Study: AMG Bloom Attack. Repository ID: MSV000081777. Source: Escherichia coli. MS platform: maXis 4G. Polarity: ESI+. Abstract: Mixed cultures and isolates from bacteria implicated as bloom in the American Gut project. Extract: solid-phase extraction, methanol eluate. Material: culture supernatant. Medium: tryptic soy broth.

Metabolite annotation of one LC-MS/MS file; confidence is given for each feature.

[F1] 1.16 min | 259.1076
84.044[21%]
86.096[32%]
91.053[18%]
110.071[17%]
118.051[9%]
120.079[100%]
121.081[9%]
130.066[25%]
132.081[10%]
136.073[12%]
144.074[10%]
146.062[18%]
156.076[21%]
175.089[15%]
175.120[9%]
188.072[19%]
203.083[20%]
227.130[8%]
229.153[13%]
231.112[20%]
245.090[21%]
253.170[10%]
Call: Composition C14H15N2O3+; not identified further. This ion alone may not settle the call. (p = 0.96).
Assigned peaks: 84.044 C4H6NO+ (loss of C10H9NO2) | 91.053 C7H7+ (loss of C7H8N2O3) | 118.051 C4H8NO3+ (loss of C10H7N) | 120.079 C8H10N+ (loss of C6H5NO3) | 130.066 C9H8N+ (loss of C5H7NO3) | 132.081 C9H10N+ (loss of C5H5NO3) | 136.073 C8H10NO+ (loss of C6H5NO2) | 175.120 C11H15N2+ (loss of C3O3) | 231.112 C13H15N2O2+ (loss of CO) | 245.090 C13H13N2O3+ (loss of CH2)

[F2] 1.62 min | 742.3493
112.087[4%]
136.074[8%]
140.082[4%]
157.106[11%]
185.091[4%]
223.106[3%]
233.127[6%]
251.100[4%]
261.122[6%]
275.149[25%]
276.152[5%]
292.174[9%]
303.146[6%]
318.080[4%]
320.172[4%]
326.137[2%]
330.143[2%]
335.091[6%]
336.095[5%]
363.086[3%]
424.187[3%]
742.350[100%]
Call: Ion C34H48N9O10+, likely [M+H]+ of C34H47N9O10; structure open. (p = 0.93).
Assigned peaks: 136.074 C8H10NO+ | 185.091 C8H13N2O3+ | 233.127 C13H17N2O2+ | 261.122 C14H17N2O3+ | 742.350 C34H48N9O10+ (precursor)
Ranked candidates for C34H47N9O10 [M+H]+: NC(N)=NCCCC(N)C(=O)NC(Cc1ccc(O)cc1)C(=O)N1CCCC1C(=O)NC(CO)C(=O)NC(Cc1ccc(O)cc1)C(=O)NCC(=O)O 0.16 | none of these 0.84

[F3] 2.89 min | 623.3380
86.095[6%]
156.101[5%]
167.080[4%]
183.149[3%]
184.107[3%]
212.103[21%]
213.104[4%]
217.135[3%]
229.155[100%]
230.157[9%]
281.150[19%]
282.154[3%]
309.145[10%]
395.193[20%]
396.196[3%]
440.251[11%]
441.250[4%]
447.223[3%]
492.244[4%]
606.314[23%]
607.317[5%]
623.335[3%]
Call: Ion C29H47N6O9+, likely [M+H]+ of C29H46N6O9; structure open. (p = 0.95).
Assigned peaks: 86.095 C5H12N+ | 156.101 C8H14NO2+ | 167.080 C8H11N2O2+ | 212.103 C9H14N3O3+ | 229.155 C11H21N2O3+ | 395.193 C18H27N4O6+ | 606.314 C29H44N5O9+ (loss of NH3) | 623.335 C29H47N6O9+ (precursor)

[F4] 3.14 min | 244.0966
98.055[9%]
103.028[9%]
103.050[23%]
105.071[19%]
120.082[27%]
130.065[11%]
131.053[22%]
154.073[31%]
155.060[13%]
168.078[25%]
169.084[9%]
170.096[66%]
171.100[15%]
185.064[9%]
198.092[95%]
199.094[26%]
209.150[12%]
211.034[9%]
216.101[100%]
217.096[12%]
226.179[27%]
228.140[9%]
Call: Composition C14H14NO3+; not identified further. (p = 0.91).
Assigned peaks: 120.082 C8H10N+ (loss of C6H4O3) | 130.065 C9H8N+ (loss of C5H6O3) | 170.096 C12H12N+ (loss of C2H2O3) | 198.092 C13H12NO+ (loss of CH2O2) | 216.101 C13H14NO2+ (loss of CO)

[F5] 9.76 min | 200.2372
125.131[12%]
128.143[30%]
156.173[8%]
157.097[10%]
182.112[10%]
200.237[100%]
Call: Composition C13H30N+; not identified further. Likely class: Organonitrogen compounds. (p = 0.96).
Assigned peaks: 128.143 C8H18N+ (loss of C5H12) | 156.173 C10H22N+ (loss of C3H8) | 200.237 C13H30N+ (precursor)
